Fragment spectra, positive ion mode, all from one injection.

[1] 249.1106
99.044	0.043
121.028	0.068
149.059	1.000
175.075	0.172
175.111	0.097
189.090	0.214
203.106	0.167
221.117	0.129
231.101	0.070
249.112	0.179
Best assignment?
The ion is C14H17O4+. Estimated probability 1.00. tR 5.7 min.
Annotated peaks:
  249.112 = C14H17O4+ (precursor)
  231.101 = C14H15O3+ (H2O lost)
  221.117 = C13H17O3+ (CO lost)
  203.106 = C13H15O2+ (CH2O2 lost)
  189.090 = C12H13O2+ (C2H4O2 lost)
  175.111 = C12H15O+ (C2H2O3 lost)
  175.075 = C11H11O2+ (C3H6O2 lost)
  149.059 = C9H9O2+ (C5H8O2 lost)
  121.028 = C7H5O2+ (C7H12O2 lost)
  99.044 = C5H7O2+ (C9H10O2 lost)

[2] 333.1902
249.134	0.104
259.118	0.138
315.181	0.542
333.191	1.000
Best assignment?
Ion C17H25N4O3+, likely [M+H]+ of C17H24N4O3; structure open. Estimated probability 0.99. tR 6.1 min.
Ranked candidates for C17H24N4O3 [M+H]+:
  0.13 CN(C)c1cc2c(cc1NC(=O)C(C)(C)C)n(C)c(=O)c(=O)n2C
  0.07 CC(C)c1cnc2c(c1NC(=O)C(C)(C)C)c(=O)n(C)c(=O)n2C
  0.05 CCCc1cnc2c(c1NC(=O)C(C)(C)C)c(=O)n(C)c(=O)n2C
  0.75 other
Annotated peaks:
  333.191 = C17H25N4O3+ (precursor)
  315.181 = C17H23N4O2+ (H2O lost)
  259.118 = C13H15N4O2+ (C4H10O lost)
  249.134 = C12H17N4O2+ (C5H8O lost)

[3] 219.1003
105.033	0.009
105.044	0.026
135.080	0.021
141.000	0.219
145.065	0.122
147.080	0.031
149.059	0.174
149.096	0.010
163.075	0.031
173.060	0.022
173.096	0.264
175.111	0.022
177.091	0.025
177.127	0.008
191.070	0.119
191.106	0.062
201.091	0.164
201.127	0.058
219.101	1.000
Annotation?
The ion is C13H15O3+. Estimated probability 1.00. tR 6.4 min.
Annotated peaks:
  219.101 = C13H15O3+ (precursor)
  201.091 = C13H13O2+ (H2O lost)
  191.106 = C12H15O2+ (CO lost)
  191.070 = C11H11O3+ (C2H4 lost)
  177.091 = C11H13O2+ (C2H2O lost)
  175.111 = C12H15O+ (CO2 lost)
  173.096 = C12H13O+ (CH2O2 lost)
  163.075 = C10H11O2+ (C3H4O lost)
  149.059 = C9H9O2+ (C4H6O lost)
  147.080 = C10H11O+ (C3H4O2 lost)
  145.065 = C10H9O+ (C3H6O2 lost)
  135.080 = C9H11O+ (C4H4O2 lost)

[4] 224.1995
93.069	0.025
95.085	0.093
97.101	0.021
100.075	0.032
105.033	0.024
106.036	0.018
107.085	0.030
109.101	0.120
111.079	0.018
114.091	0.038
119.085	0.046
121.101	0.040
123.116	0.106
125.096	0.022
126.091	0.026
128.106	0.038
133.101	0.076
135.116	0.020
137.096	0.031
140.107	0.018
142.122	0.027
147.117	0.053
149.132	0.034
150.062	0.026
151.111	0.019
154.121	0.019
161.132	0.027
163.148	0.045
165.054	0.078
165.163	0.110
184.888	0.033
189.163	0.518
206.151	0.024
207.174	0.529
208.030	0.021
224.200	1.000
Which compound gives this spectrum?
The ion is C14H26NO+. Estimated probability 0.99. tR 6.4 min.
Annotated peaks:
  224.200 = C14H26NO+ (precursor)
  207.174 = C14H23O+ (NH3 lost)
  189.163 = C14H21+ (H2O + NH3 lost)
  165.163 = C12H21+ (C2H5NO lost)
  163.148 = C12H19+ (C2H7NO lost)
  161.132 = C12H17+ (C2H9NO lost)
  149.132 = C11H17+ (C3H9NO lost)
  147.117 = C11H15+ (C3H11NO lost)
  142.122 = C8H16NO+ (C6H10 lost)
  137.096 = C9H13O+ (C5H13N lost)
  128.106 = C7H14NO+ (C7H12 lost)
  126.091 = C7H12NO+ (C7H14 lost)
  125.096 = C8H13O+ (C6H13N lost)
  123.116 = C9H15+ (C5H11NO lost)
  121.101 = C9H13+ (C5H13NO lost)
  119.085 = C9H11+ (C5H15NO lost)
  114.091 = C6H12NO+ (C8H14 lost)
  109.101 = C8H13+ (C6H13NO lost)
  107.085 = C8H11+ (C6H15NO lost)
  100.075 = C5H10NO+ (C9H16 lost)
  97.101 = C7H13+ (C7H13NO lost)
  95.085 = C7H11+ (C7H15NO lost)
  93.069 = C7H9+ (C7H17NO lost)

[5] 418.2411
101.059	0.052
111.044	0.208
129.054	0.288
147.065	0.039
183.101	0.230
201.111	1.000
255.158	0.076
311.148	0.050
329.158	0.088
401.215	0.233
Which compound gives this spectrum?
Formula C20H32O8, ion [M+NH4]+. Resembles (AA-BD)2 cylic (O=C1CCCCC(=O)OCCCCOC(=O)CCCCC(=O)OCCCCO1) but not peak for peak; possibly an isomer. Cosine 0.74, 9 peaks. tR 6.8 min.
Annotated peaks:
  401.215 = C20H33O8+ (NH3 lost)
  255.158 = C14H23O4+ (C6H13NO4 lost)
  201.111 = C10H17O4+
  183.101 = C10H15O3+
  147.065 = C6H11O4+
  129.054 = C6H9O3+
  111.044 = C6H7O2+
  101.059 = C5H9O2+

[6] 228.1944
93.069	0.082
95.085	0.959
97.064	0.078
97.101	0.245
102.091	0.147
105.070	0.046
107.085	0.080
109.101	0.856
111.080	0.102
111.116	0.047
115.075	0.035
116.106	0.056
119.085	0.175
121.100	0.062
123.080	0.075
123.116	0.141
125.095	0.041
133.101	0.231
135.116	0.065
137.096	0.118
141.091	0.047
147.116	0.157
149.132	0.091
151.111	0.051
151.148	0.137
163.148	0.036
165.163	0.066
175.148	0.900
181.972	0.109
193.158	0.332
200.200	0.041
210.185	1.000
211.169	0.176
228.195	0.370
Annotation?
The ion is C13H26NO2+. Class: Fatty Acyls. Estimated probability 1.00. tR 6.9 min.
Annotated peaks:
  228.195 = C13H26NO2+ (precursor)
  211.169 = C13H23O2+ (NH3 lost)
  210.185 = C13H24NO+ (H2O lost)
  200.200 = C12H26NO+ (CO lost)
  193.158 = C13H21O+ (H2O + NH3 lost)
  175.148 = C13H19+ (2 H2O + NH3 lost)
  165.163 = C12H21+ (CH5NO2 lost)
  151.148 = C11H19+ (C2H7NO2 lost)
  151.111 = C10H15O+ (C3H11NO lost)
  149.132 = C11H17+ (C2H9NO2 lost)
  147.116 = C11H15+ (C2H11NO2 lost)
  141.091 = C8H13O2+ (C5H13N lost)
  135.116 = C10H15+ (C3H11NO2 lost)
  133.101 = C10H13+ (C3H13NO2 lost)
  125.095 = C8H13O+ (C5H13NO lost)
  123.116 = C9H15+ (C4H11NO2 lost)
  123.080 = C8H11O+ (C5H15NO lost)
  121.100 = C9H13+ (C4H13NO2 lost)
  119.085 = C9H11+ (C4H15NO2 lost)
  116.106 = C6H14NO+ (C7H12O lost)
  111.116 = C8H15+ (C5H11NO2 lost)
  111.080 = C7H11O+ (C6H15NO lost)
  109.101 = C8H13+ (C5H13NO2 lost)
  107.085 = C8H11+ (C5H15NO2 lost)
  105.070 = C8H9+ (C5H17NO2 lost)
  102.091 = C5H12NO+ (C8H14O lost)
  97.101 = C7H13+ (C6H13NO2 lost)
  97.064 = C6H9O+ (C7H17NO lost)
  95.085 = C7H11+ (C6H15NO2 lost)
  93.069 = C7H9+ (C6H17NO2 lost)

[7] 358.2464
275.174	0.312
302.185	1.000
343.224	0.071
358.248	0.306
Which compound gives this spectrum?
Ion C21H32N3O2+, likely [M+H]+ of C21H31N3O2; structure open. Estimated probability 0.97. tR 7.6 min.
Annotated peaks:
  358.248 = C21H32N3O2+ (precursor)
  302.185 = C17H24N3O2+ (C4H8 lost)
  275.174 = C16H23N2O2+ (C5H9N lost)

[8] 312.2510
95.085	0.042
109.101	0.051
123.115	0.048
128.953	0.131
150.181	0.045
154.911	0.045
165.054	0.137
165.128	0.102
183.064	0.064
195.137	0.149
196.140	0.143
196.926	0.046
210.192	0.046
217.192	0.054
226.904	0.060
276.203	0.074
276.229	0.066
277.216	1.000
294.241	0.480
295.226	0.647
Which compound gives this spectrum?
The ion is C18H34NO3+. Estimated probability 1.00. tR 8.0 min.
Annotated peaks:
  295.226 = C18H31O3+ (NH3 lost)
  294.241 = C18H32NO2+ (H2O lost)
  277.216 = C18H29O2+ (H2O + NH3 lost)
  195.137 = C12H19O2+ (C6H15NO lost)
  165.128 = C11H17O+ (C7H17NO2 lost)
  109.101 = C8H13+
  95.085 = C7H11+

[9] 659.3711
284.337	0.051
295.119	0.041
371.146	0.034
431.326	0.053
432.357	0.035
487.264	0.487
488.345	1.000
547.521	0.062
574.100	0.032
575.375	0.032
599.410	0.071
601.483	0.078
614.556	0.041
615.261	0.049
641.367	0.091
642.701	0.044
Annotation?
The ion is C32H55N2O12+. Another ion of the same compound would help confirm this. Estimated probability 0.92. tR 8.9 min.
Annotated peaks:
  487.264 = C23H39N2O9+ (C9H16O3 lost)
  431.326 = C26H43N2O3+

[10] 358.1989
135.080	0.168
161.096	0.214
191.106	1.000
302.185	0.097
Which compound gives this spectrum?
The ion is C21H28NO4+. Class: Benzene and substituted derivatives. Estimated probability 1.00. tR 9.0 min.
Annotated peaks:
  191.106 = C12H15O2+ (C9H13NO2 lost)
  161.096 = C11H13O+ (C10H15NO3 lost)
  135.080 = C9H11O+

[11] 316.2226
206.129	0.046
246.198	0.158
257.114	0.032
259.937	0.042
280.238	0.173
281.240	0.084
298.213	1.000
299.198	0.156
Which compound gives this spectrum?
The ion is C18H31NNaO2+. Another ion of the same compound would help confirm this. Estimated probability 0.98. tR 9.7 min.
Annotated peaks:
  299.198 = C18H28NaO2+ (NH3 lost)
  298.213 = C18H29NNaO+ (H2O lost)
  246.198 = C17H26O+•

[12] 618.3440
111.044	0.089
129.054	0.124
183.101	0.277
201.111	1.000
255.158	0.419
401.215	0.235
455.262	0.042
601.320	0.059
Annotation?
[M+NH4]+ of C30H48O12: (AA-BD)3 cyclic, O=C1CCCCC(=O)OCCCCOC(=O)CCCCC(=O)OCCCCOC(=O)CCCCC(=O)OCCCCO1, or an isomer much like it. Class: Carboxylic acids and derivatives. Estimated probability 0.92. tR 10.6 min.
Ranked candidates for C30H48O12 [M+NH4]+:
  0.41 (AA-BD)3 cyclic, O=C1CCCCC(=O)OCCCCOC(=O)CCCCC(=O)OCCCCOC(=O)CCCCC(=O)OCCCCO1
  0.59 other
Annotated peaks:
  601.320 = C30H49O12+ (NH3 lost)
  455.262 = C24H39O8+ (C6H13NO4 lost)
  401.215 = C20H33O8+
  255.158 = C14H23O4+
  201.111 = C10H17O4+
  183.101 = C10H15O3+
  129.054 = C6H9O3+
  111.044 = C6H7O2+

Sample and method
Organism or sample type: Homo sapiens
MS platform: LTQ Orbitrap Velos
Material: Calu-3 2B4 cells
Time: 12 hours
Treatment: MERS-CoV delta35 mutant infection
Method: lipidomics, positive mode
Title: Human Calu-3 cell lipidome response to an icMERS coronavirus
